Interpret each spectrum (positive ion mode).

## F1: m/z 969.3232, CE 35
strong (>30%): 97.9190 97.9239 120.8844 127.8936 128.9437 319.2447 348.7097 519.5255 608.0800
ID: Not annotated. tR 318 s.

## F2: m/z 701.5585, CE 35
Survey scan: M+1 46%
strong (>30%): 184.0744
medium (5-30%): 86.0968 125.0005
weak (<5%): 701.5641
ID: Lipid SM 34:2;O2 (C39H77N2O6P, [M+H]+); chains and positions are not fixed. tR 323 s.
Peak formulas, by exact mass: 701.5641 = C39H78N2O6P+ precursor; 184.0744 = C12H10NO+; 86.0968 = C5H12N+

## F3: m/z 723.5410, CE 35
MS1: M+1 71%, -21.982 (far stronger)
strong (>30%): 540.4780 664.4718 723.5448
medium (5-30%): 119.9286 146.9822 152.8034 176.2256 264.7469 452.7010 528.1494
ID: No confident match or formula. tR 330 s.

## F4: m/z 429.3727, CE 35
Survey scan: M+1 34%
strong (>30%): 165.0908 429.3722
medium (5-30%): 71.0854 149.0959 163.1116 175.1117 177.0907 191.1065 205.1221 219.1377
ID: Ion formula C29H49O2+; adduct and structure open. Class: Prenol lipids. tR 334 s.
Peak formulas, by exact mass: 429.3722 = C29H49O2+ precursor; 219.1377 = C14H19O2+; 205.1221 = C13H17O2+; 191.1065 = C12H15O2+; 177.0907 = C11H13O2+; 175.1117 = C12H15O+; 165.0908 = C10H13O2+; 163.1116 = C11H15O+; 149.0959 = C10H13O+; 71.0854 = C5H11+

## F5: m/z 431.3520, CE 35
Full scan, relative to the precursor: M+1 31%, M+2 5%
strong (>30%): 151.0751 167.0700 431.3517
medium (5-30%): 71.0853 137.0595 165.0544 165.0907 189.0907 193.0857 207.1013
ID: Ion formula C28H47O3+; adduct and structure open. Class: Prenol lipids. tR 335 s.
Peak formulas, by exact mass: 431.3517 = C28H47O3+ precursor; 207.1013 = C12H15O3+; 193.0857 = C11H13O3+; 189.0907 = C12H13O2+; 167.0700 = C9H11O3+; 165.0907 = C10H13O2+; 165.0544 = C9H9O3+; 151.0751 = C9H11O2+; 137.0595 = C8H9O2+; 71.0853 = C5H11+

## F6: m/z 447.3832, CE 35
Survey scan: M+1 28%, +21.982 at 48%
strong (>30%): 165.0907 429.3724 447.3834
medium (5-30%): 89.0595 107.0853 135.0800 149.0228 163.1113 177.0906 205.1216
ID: Ion formula C29H51O3+; adduct and structure open. Class: Prenol lipids. tR 340 s.
Peak formulas, by exact mass: 447.3834 = C29H51O3+ precursor; 429.3724 = C29H49O2+ loss of H2O; 205.1216 = C13H17O2+; 177.0906 = C11H13O2+; 165.0907 = C10H13O2+; 163.1113 = C11H15O+; 135.0800 = C9H11O+; 107.0853 = C8H11+

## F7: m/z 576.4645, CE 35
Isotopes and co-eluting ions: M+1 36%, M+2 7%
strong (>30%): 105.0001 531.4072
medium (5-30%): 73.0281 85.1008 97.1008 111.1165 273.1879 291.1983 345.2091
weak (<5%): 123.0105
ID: Likely formula C32H62O5S ([M+NH4]+, ion C32H66NO5S+). tR 340 s.
Peak formulas, by exact mass: 531.4072 = C30H59O5S+ loss of C2H7N; 291.1983 = C15H31O3S+; 273.1879 = C15H29O2S+; 123.0105 = C3H7O3S+; 111.1165 = C8H15+; 105.0001 = C3H5O2S+; 97.1008 = C7H13+; 85.1008 = C6H13+; 73.0281 = C3H5O2+

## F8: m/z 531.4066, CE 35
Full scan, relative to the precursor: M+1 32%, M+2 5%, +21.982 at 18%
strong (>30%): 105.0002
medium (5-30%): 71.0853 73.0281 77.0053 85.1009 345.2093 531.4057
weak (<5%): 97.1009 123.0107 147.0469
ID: [M+H]+ of C30H58O5S; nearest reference CCCCCCCCCCCCOC(=O)CCSCCC(=O)OCCCCCCC(O)CCCCC, or a close isomer. The spectrum does not place double bonds or branches. Co-elutes with F7, which gives this ion as a fragment: possibly formed in the source. tR 344 s.
Peak formulas, by exact mass: 531.4057 = C30H59O5S+ precursor; 345.2093 = C18H33O4S+; 123.0107 = C3H7O3S+; 105.0002 = C3H5O2S+; 97.1009 = C7H13+; 85.1009 = C6H13+; 77.0053 = C2H5OS+; 73.0281 = C3H5O2+; 71.0853 = C5H11+

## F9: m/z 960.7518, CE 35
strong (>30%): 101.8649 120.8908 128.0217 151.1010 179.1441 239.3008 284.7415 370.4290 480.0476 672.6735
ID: Unknown. tR 356 s.

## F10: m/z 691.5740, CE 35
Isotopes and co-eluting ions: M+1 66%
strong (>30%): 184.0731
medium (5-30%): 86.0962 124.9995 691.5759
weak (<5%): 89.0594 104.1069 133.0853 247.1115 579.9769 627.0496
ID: Lipid: SM 33:0;O2 (C38H79N2O6P, [M+H]+). Only the total of carbons and double bonds is known. tR 377 s.
Peak formulas, by exact mass: 691.5759 = C38H80N2O6P+ precursor; 184.0731 = C5H15NO4P+; 124.9995 = C2H6O4P+; 86.0962 = C5H12N+

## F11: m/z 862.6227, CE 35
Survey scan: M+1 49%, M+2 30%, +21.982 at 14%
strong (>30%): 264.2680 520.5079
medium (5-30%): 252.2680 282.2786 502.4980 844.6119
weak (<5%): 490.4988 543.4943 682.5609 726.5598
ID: [M+H]+ of Hex2Cer 18:1;O2/16:0, C46H87NO13; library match, given at the level the spectrum supports. Belongs to dihexosylceramide. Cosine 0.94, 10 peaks. tR 382 s.
Peak formulas, by exact mass: 682.5609 = C40H76NO7+; 520.5079 = C34H66NO2+; 502.4980 = C34H64NO+; 282.2786 = C18H36NO+; 264.2680 = C18H34N+; 252.2680 = C17H34N+

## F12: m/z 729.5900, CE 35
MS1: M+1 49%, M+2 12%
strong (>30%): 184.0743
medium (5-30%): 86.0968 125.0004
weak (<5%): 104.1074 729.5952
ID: Lipid SM 36:2;O2 (C41H81N2O6P, [M+H]+); chains and positions are not fixed. tR 393 s.
Peak formulas, by exact mass: 729.5952 = C41H82N2O6P+ precursor; 184.0743 = C12H10NO+; 125.0004 = C2H6O4P+; 86.0968 = C5H12N+

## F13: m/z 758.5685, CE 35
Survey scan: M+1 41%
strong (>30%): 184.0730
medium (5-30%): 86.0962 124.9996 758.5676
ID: Lipid PC 34:2 (C42H80NO8P, [M+H]+); chains and positions are not fixed. tR 400 s.
Peak formulas, by exact mass: 758.5676 = C42H81NO8P+ precursor; 184.0730 = C5H15NO4P+; 124.9996 = C2H6O4P+; 86.0962 = C5H12N+

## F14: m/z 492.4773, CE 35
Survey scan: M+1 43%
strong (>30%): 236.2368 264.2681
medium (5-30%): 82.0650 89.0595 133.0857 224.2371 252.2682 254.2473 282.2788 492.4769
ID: Ion formula C32H62NO2+; adduct and structure open. Class: Sphingolipids. tR 403 s.
Peak formulas, by exact mass: 492.4769 = C32H62NO2+ precursor; 282.2788 = C18H36NO+; 264.2681 = C18H34N+; 254.2473 = C16H32NO+; 252.2682 = C17H34N+; 236.2368 = C16H30N+; 224.2371 = C15H30N+; 82.0650 = C5H8N+

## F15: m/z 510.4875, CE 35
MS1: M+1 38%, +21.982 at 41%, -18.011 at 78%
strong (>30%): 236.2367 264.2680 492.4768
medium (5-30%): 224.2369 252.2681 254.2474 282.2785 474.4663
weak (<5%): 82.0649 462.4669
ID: Fragments are those of a ceramide. Mass fits Cer 32:1;O2, C32H63NO3, as [M+H]+. Only the total of carbons and double bonds is known. tR 407 s.
Peak formulas, by exact mass: 492.4768 = C32H62NO2+ loss of H2O; 474.4663 = C32H60NO+ loss of 2 H2O; 282.2785 = C18H36NO+; 264.2680 = C18H34N+; 254.2474 = C16H32NO+; 252.2681 = C17H34N+; 236.2367 = C16H30N+; 224.2369 = C15H30N+; 82.0649 = C5H8N+

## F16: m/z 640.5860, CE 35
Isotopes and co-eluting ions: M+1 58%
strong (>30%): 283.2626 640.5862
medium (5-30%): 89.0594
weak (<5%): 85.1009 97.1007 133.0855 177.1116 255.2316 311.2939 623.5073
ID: Tentative composition C39H78NO5+. tR 409 s.
Peak formulas, by exact mass: 640.5862 = C39H78NO5+ precursor; 283.2626 = C18H35O2+

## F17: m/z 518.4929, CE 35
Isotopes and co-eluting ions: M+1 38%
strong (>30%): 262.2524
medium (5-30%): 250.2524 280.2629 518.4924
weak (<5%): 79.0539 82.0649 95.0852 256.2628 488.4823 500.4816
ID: Ion formula C34H64NO2+; adduct and structure open. tR 410 s.
Peak formulas, by exact mass: 518.4924 = C34H64NO2+ precursor; 280.2629 = C18H34NO+; 262.2524 = C18H32N+; 250.2524 = C17H32N+

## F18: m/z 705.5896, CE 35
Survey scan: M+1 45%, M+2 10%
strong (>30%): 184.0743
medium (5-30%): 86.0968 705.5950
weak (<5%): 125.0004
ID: Ion formula C39H82N2O6P+; adduct and structure open. Class: Sphingolipids. tR 411 s.
Peak formulas, by exact mass: 705.5950 = C39H82N2O6P+ precursor; 184.0743 = C12H10NO+; 125.0004 = C2H6O4P+; 86.0968 = C5H12N+

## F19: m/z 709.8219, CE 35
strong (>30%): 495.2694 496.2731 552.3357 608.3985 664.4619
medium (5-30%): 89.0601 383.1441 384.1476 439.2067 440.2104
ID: Not annotated. tR 416 s.

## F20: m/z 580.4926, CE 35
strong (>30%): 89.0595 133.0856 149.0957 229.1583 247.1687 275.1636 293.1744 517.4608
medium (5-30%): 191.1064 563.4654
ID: Likely formula C35H62O5 ([M+NH4]+, ion C35H66NO5+). tR 422 s.
Peak formulas, by exact mass: 563.4654 = C35H63O5+ loss of NH3; 517.4608 = C34H61O3+ loss of CH5NO2; 293.1744 = C17H25O4+; 275.1636 = C17H23O3+; 247.1687 = C16H23O2+; 229.1583 = C16H21O+; 191.1064 = C12H15O2+; 149.0957 = C10H13O+

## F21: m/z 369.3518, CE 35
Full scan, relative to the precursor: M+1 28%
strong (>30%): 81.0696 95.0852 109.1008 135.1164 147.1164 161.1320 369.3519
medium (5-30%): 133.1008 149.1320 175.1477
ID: Ion formula C27H45+; adduct and structure open. Class: Steroids and steroid derivatives. tR 427 s.
Peak formulas, by exact mass: 369.3519 = C27H45+ precursor; 175.1477 = C13H19+; 161.1320 = C12H17+; 149.1320 = C11H17+; 147.1164 = C11H15+; 135.1164 = C10H15+; 109.1008 = C8H13+; 95.0852 = C7H11+; 81.0696 = C6H9+

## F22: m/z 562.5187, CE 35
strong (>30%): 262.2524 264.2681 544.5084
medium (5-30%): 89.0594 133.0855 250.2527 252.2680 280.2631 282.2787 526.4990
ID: Likely formula C36H67NO3 ([M+H]+, ion C36H68NO3+). tR 427 s.
Peak formulas, by exact mass: 544.5084 = C36H66NO2+ loss of H2O; 282.2787 = C18H36NO+; 280.2631 = C18H34NO+; 264.2681 = C18H34N+; 262.2524 = C18H32N+; 252.2680 = C17H34N+; 250.2527 = C17H32N+

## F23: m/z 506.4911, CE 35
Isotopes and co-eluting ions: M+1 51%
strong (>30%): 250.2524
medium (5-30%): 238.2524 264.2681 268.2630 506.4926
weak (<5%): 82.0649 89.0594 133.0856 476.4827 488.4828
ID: Ion formula C33H64NO2+; adduct and structure open. tR 433 s.
Peak formulas, by exact mass: 506.4926 = C33H64NO2+ precursor; 268.2630 = C17H34NO+; 264.2681 = C18H34N+; 250.2524 = C17H32N+; 238.2524 = C16H32N+

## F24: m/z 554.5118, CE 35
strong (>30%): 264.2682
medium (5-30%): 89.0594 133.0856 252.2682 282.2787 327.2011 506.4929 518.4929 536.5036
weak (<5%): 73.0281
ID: Likely formula C34H67NO4 ([M+H]+, ion C34H68NO4+). tR 437 s.
Peak formulas, by exact mass: 536.5036 = C34H66NO3+ loss of H2O; 518.4929 = C34H64NO2+ loss of 2 H2O; 506.4929 = C33H64NO2+ loss of CH4O2; 282.2787 = C18H36NO+; 264.2682 = C18H34N+; 252.2682 = C17H34N+; 73.0281 = C3H5O2+

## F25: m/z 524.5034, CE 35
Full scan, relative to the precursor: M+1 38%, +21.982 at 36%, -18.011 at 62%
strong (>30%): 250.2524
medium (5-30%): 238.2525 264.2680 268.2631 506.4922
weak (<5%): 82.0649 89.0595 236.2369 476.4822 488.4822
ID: Likely formula C33H65NO3 ([M+H]+, ion C33H66NO3+). Class: Sphingolipids. tR 438 s.
Peak formulas, by exact mass: 506.4922 = C33H64NO2+ loss of H2O; 488.4822 = C33H62NO+ loss of 2 H2O; 268.2631 = C17H34NO+; 264.2680 = C18H34N+; 250.2524 = C17H32N+; 238.2525 = C16H32N+

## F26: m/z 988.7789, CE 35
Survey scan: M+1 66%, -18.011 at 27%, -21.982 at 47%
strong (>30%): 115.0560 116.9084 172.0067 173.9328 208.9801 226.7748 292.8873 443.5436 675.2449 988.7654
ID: Unknown. tR 441 s.

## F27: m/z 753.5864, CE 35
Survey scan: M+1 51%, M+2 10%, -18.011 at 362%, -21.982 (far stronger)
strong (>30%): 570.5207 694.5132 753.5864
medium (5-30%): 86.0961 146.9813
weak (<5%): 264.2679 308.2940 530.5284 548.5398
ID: Lipid SM 36:1;O2 (C41H83N2O6P, [M+Na]+); chains and positions are not fixed. tR 443 s.
Peak formulas, by exact mass: 753.5864 = C41H83N2NaO6P+ precursor; 694.5132 = C38H74NNaO6P+ loss of C3H9N; 530.5284 = C36H68NO+; 146.9813 = C2H5NaO4P+; 86.0961 = C5H12N+

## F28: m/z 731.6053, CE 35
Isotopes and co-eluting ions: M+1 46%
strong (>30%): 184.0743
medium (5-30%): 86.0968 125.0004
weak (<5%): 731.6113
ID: Ion formula C41H84N2O6P+; adduct and structure open. tR 445 s.
Peak formulas, by exact mass: 731.6113 = C41H84N2O6P+ precursor; 184.0743 = C12H10NO+; 125.0004 = C2H6O4P+; 86.0968 = C5H12N+

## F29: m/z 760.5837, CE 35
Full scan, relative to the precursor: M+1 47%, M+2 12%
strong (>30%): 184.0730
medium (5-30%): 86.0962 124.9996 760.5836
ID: Likely formula C42H82NO8P ([M+H]+, ion C42H83NO8P+). Class: Glycerophospholipids. tR 446 s.
Peak formulas, by exact mass: 760.5836 = C42H83NO8P+ precursor; 184.0730 = C5H15NO4P+; 124.9996 = C2H6O4P+; 86.0962 = C5H12N+

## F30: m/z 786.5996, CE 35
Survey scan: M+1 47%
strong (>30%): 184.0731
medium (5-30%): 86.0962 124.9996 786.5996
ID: Ion formula C44H85NO8P+; adduct and structure open. Class: Glycerophospholipids. tR 449 s.
Peak formulas, by exact mass: 786.5996 = C44H85NO8P+ precursor; 184.0731 = C5H15NO4P+; 124.9996 = C2H6O4P+; 86.0962 = C5H12N+

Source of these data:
Organism: Homo sapiens
Instrument: Obitrap ID-X Tribrid
Study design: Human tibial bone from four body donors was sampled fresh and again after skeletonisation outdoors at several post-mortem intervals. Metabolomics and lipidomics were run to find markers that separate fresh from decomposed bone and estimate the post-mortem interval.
Material: tibial bone
Decomposition stage: Fresh
Time: 2-10 days (fresh, pre-placement)
Clinical group: deceased body donor
Method: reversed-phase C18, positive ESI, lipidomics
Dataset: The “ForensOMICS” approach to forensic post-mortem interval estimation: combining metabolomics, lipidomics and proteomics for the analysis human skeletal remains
